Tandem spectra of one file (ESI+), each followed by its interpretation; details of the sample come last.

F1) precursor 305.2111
93.070:10[C7H9+] 95.085:9[C7H11+] 109.065:12[C7H9O+] 135.080:23[C9H11O+] 137.060:12[C8H9O2+] 149.096:100[C10H13O+] 177.090:9[C11H13O2+] 287.165:9 287.201:14[C19H27O2+ loss of H2O] 305.211:19[C19H29O3+ precursor]
ID: Composition C19H29O3+; not identified further. Observed at 249 s.

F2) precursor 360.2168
60.045:19[C2H6NO+] 60.081:14[C3H10N+] 85.029:100[C4H5O2+] 105.070:14[C8H9+] 107.086:14[C8H11+] 108.081:15[C7H10N+] 122.097:14[C8H12N+] 169.049:31[C8H9O4+] 192.174:31[C13H22N+] 360.217:76[C21H30NO4+ precursor]
ID: Tentative composition C21H30NO4+. Observed at 243 s.

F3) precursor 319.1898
107.085:8[C8H11+] 149.096:15[C10H13O+] 165.091:100[C10H13O2+] 177.091:11[C11H13O2+] 189.091:10[C12H13O2+] 203.107:30[C13H15O2+] 209.133:43[C16H17+] 283.170:22[C19H23O2+ loss of 2 H2O] 301.181:26[C19H25O3+ loss of H2O] 319.189:38[C19H27O4+ precursor]
ID: Composition C19H27O4+; not identified further. Observed at 254 s.

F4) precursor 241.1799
69.070:25[C5H9+] 71.086:62[C5H11+] 81.070:24[C6H9+] 95.086:40[C7H11+] 99.080:61[C6H11O+] 107.086:73[C8H11+] 121.101:28[C9H13+] 125.096:100[C8H13O+] 185.133:20 223.169:29[C14H23O2+ loss of H2O]
ID: Level 3: related to the [M+H-H2O]+ ion of 12-Hydroxy lauric acid, O=C(O)CCCCCCCCCCCO, with +C2H2O (+42.0106 Da). Ion formula C14H25O3+. The link is tentative. Observed at 249 s.

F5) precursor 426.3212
85.028:20 107.086:11[C8H11+] 121.101:12[C9H13+] 145.101:13[C11H13+] 161.133:12[C12H17+] 211.148:11[C16H19+] 247.170:15 337.252:18[C24H33O+ loss of H11NO4] 355.263:100[C24H35O2+ loss of H9NO3] 373.274:78[C24H37O3+ loss of 2 H2O + NH3]
ID: Tentative: cholic acid (C24H40O5, [M+NH4]+), CC(CCC(=O)O)C1CCC2C3C(O)CC4CC(O)CCC4(C)C3CC(O)C12C, or a close isomer. Observed at 238 s.

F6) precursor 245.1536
55.055:35[C4H7+] 97.101:62[C7H13+] 125.096:79[C8H13O+] 145.101:100[C11H13+] 157.101:62[C12H13+ loss of C4H8O2] 183.117:36[C14H15+ loss of C2H6O2] 185.132:83[C14H17+ loss of C2H4O2] 189.112:59 199.148:46[C15H19+ loss of CH2O2] 227.145:27
ID: Composition C16H21O2+; not identified further. Observed at 240 s.

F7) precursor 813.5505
227.144:7[C16H19O+] 235.148:10[C18H19+] 245.154:12[C16H21O2+] 253.159:12[C18H21O+] 271.169:24[C18H23O2+] 317.226:16[C24H29+] 335.237:43[C24H31O+] 353.248:100[C24H33O2+] 371.258:40[C24H35O3+] 389.269:32[C24H37O4+]
ID: Composition C48H77O10+; not identified further. Observed at 240 s.

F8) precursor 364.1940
67.055:41[C5H7+] 81.070:26[C6H9+] 83.086:12[C6H11+] 95.086:27[C7H11+] 105.034:14[C7H5O+] 109.102:15[C8H13+] 137.060:18[C8H9O2+] 275.146:11[C17H23OS+ loss of C3H7NO2] 346.184:43[C20H28NO2S+ loss of H2O] 364.194:100[C20H30NO3S+ precursor]
ID: Tentative composition C20H30NO3S+. Observed at 252 s.

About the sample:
Sample origin: Homo sapiens
Acquired on: Q Exactive
Study design: Swab samples from skin, nasal cavity, saliva and stool of a single patient with a Staphylococcus aureus device infection were profiled by untargeted metabolomics during bacteriophage therapy added to antibiotics. The design follows the patient over time to see whether metabolite profiles change during therapy.
Preparation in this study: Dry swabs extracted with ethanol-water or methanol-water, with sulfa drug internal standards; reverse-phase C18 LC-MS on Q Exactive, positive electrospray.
Sample metadata: time: day 20; method: C18 reverse phase, positive ESI, Q Exactive; extract: ethanol-water (9:1); material: feces swab; clinical group: Staphylococcus aureus device infection; treatment: bacteriophage therapy with antibiotics
Data set: Bacteriophage
Accession: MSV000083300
